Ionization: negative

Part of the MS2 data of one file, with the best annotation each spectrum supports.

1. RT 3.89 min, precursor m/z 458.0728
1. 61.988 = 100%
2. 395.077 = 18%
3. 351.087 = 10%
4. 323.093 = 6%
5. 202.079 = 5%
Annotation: Level 4: C21H16NO11-.
Peak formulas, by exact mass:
  323.093 C19H15O5-
  351.087 C20H15O6-

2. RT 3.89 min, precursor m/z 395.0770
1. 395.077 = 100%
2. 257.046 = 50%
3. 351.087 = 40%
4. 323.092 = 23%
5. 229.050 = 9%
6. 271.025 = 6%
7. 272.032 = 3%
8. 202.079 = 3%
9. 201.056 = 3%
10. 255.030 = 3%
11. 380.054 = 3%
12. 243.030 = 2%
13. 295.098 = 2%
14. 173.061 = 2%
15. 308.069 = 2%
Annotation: Ion formula C21H15O8-; adduct and structure open.
Peak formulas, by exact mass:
  173.061 C11H9O2-
  201.056 C12H9O3-
  229.050 C13H9O4-
  243.030 C13H7O5-
  257.046 C14H9O5-
  295.098 C18H15O4- (loss of C3O4)
  323.092 C19H15O5- (loss of C2O3)
  351.087 C20H15O6- (loss of CO2)
  395.077 C21H15O8- precursor

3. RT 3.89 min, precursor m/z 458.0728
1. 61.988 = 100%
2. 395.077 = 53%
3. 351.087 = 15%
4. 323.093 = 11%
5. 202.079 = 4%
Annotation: Precursor ion composition C21H16NO11-; no structure assigned.
Peak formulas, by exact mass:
  323.093 C19H15O5-
  351.087 C20H15O6-

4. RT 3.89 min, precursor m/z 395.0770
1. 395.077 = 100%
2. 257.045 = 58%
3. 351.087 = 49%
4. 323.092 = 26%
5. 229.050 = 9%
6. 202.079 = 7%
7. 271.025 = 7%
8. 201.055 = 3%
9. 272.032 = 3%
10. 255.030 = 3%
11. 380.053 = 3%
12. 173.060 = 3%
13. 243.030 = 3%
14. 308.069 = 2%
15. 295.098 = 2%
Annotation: Ion formula C21H15O8-; adduct and structure open.
Peak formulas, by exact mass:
  173.060 C11H9O2-
  201.055 C12H9O3-
  229.050 C13H9O4-
  243.030 C13H7O5-
  257.045 C14H9O5-
  323.092 C19H15O5- (loss of C2O3)
  351.087 C20H15O6- (loss of CO2)
  395.077 C21H15O8- precursor

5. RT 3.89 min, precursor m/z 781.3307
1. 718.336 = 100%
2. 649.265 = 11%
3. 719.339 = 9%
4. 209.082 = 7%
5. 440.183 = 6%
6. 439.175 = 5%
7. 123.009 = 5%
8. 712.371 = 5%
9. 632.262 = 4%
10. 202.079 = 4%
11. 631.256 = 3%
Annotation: No annotation.

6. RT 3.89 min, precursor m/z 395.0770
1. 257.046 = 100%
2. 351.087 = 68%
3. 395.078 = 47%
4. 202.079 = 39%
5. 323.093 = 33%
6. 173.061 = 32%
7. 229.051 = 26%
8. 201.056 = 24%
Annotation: Ion formula C21H15O8-; adduct and structure open.
Peak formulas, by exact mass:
  173.061 C11H9O2-
  201.056 C12H9O3-
  229.051 C13H9O4-
  257.046 C14H9O5-
  323.093 C19H15O5- (loss of C2O3)
  351.087 C20H15O6- (loss of CO2)
  395.078 C21H15O8- precursor

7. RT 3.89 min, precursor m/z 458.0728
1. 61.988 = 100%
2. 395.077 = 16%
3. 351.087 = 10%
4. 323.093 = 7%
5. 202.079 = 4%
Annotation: Level 4: C21H16NO11-.
Peak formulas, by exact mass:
  323.093 C19H15O5-
  351.087 C20H15O6-

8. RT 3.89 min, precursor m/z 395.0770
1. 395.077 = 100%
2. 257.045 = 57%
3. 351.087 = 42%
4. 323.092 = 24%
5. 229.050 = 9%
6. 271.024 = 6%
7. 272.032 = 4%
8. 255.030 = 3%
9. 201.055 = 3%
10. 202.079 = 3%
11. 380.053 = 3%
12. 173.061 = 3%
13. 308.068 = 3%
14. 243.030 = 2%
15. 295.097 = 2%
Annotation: Ion formula C21H15O8-; adduct and structure open.
Peak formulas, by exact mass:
  173.061 C11H9O2-
  201.055 C12H9O3-
  229.050 C13H9O4-
  243.030 C13H7O5-
  257.045 C14H9O5-
  295.097 C18H15O4- (loss of C3O4)
  323.092 C19H15O5- (loss of C2O3)
  351.087 C20H15O6- (loss of CO2)
  395.077 C21H15O8- precursor

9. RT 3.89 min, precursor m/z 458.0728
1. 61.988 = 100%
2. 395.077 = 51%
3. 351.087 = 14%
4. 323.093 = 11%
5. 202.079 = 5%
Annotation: Level 4: C21H16NO11-.
Peak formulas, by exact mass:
  323.093 C19H15O5-
  351.087 C20H15O6-

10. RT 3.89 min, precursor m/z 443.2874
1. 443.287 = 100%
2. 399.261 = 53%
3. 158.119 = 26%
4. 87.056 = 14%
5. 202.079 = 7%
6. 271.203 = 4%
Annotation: Likely formula C21H40N4O6 ([M-H]-, ion C21H39N4O6-).
Peak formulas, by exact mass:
  87.056 C3H7N2O-
  158.119 C8H16NO2-
  271.203 C14H27N2O3-
  399.261 C19H35N4O5- (loss of C2H4O)
  443.287 C21H39N4O6- precursor

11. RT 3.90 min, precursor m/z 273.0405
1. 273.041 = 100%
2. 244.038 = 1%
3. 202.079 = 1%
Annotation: Ion formula C14H9O6-; adduct and structure open. Possibly formed in the source.
Peak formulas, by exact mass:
  244.038 C13H8O5-•
  273.041 C14H9O6- precursor

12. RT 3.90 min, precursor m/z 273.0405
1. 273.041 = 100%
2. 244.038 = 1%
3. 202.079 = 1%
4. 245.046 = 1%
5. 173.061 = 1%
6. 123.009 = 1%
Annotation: Ion formula C14H9O6-; adduct and structure open. Possibly formed in the source.
Peak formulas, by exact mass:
  173.061 C11H9O2- (loss of C3O4)
  244.038 C13H8O5-•
  245.046 C13H9O5- (loss of CO)
  273.041 C14H9O6- precursor

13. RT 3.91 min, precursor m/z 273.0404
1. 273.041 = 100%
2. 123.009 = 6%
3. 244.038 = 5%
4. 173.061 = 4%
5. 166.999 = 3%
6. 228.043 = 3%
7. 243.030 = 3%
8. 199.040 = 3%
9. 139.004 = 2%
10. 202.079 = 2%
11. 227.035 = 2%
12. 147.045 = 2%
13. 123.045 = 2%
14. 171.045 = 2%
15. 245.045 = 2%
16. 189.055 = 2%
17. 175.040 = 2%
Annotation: Ion formula C14H9O6-; adduct and structure open. Possibly formed in the source.
Peak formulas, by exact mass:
  171.045 C11H7O2-
  173.061 C11H9O2- (loss of C3O4)
  175.040 C10H7O3- (loss of C4H2O3)
  189.055 C11H9O3- (loss of C3O3)
  199.040 C12H7O3- (loss of C2H2O3)
  227.035 C13H7O4- (loss of CH2O2)
  228.043 C13H8O4-•
  243.030 C13H7O5- (loss of CH2O)
  244.038 C13H8O5-•
  245.045 C13H9O5- (loss of CO)
  273.041 C14H9O6- precursor

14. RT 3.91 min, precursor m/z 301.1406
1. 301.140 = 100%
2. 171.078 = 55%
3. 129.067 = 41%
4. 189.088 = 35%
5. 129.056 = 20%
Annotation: Ion formula C13H21N2O6-; adduct and structure open. Likely class: Carboxylic acids and derivatives.
Peak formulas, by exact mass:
  129.056 C6H9O3-
  129.067 C5H9N2O2-
  171.078 C7H11N2O3-
  189.088 C7H13N2O4-
  301.140 C13H21N2O6- precursor

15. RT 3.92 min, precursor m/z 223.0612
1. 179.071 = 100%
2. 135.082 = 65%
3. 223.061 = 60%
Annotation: Ion formula C11H11O5-; adduct and structure open.
Peak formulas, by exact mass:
  135.082 C9H11O- (loss of C2O4)
  179.071 C10H11O3- (loss of CO2)
  223.061 C11H11O5- precursor

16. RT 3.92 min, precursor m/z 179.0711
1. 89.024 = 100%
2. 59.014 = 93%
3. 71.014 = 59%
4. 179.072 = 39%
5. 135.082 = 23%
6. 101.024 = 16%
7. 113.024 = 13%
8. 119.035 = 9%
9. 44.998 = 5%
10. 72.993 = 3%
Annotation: Best ion formula, uncertain: C10H11O3-.
Peak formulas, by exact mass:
  44.998 CHO2-
  59.014 C2H3O2-
  71.014 C3H3O2-
  89.024 C3H5O3- (loss of C7H6)
  101.024 C4H5O3- (loss of C6H6)
  113.024 C5H5O3- (loss of C5H6)
  135.082 C9H11O- (loss of CO2)
  179.072 C10H11O3- precursor

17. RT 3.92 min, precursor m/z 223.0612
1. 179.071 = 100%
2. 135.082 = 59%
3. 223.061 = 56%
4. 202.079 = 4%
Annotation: Ion formula C11H11O5-; adduct and structure open.
Peak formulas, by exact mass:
  135.082 C9H11O- (loss of C2O4)
  179.071 C10H11O3- (loss of CO2)
  223.061 C11H11O5- precursor

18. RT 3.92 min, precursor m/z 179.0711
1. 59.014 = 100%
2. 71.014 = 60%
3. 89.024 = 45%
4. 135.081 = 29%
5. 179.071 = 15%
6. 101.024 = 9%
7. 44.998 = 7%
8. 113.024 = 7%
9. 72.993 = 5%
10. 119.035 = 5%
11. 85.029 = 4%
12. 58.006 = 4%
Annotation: Best ion formula, uncertain: C10H11O3-.
Peak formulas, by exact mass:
  44.998 CHO2-
  59.014 C2H3O2-
  71.014 C3H3O2-
  72.993 C2HO3-
  85.029 C4H5O2- (loss of C6H6O)
  89.024 C3H5O3- (loss of C7H6)
  101.024 C4H5O3- (loss of C6H6)
  113.024 C5H5O3- (loss of C5H6)
  135.081 C9H11O- (loss of CO2)
  179.071 C10H11O3- precursor

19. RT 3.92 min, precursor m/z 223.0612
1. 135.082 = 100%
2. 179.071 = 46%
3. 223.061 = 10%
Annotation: Ion formula C11H11O5-; adduct and structure open.
Peak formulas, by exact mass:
  135.082 C9H11O- (loss of C2O4)
  179.071 C10H11O3- (loss of CO2)
  223.061 C11H11O5- precursor

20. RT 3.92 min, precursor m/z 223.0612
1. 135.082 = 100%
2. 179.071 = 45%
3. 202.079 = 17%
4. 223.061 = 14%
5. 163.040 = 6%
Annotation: Ion formula C11H11O5-; adduct and structure open.
Peak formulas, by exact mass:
  135.082 C9H11O- (loss of C2O4)
  163.040 C9H7O3- (loss of C2H4O2)
  179.071 C10H11O3- (loss of CO2)
  223.061 C11H11O5- precursor

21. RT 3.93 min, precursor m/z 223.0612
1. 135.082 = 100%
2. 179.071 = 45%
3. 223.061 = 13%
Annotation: Ion formula C11H11O5-; adduct and structure open.
Peak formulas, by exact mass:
  135.082 C9H11O- (loss of C2O4)
  179.071 C10H11O3- (loss of CO2)
  223.061 C11H11O5- precursor

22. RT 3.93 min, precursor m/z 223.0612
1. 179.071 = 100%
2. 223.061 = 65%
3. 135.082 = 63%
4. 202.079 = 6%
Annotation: Ion formula C11H11O5-; adduct and structure open.
Peak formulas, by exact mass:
  135.082 C9H11O- (loss of C2O4)
  179.071 C10H11O3- (loss of CO2)
  223.061 C11H11O5- precursor
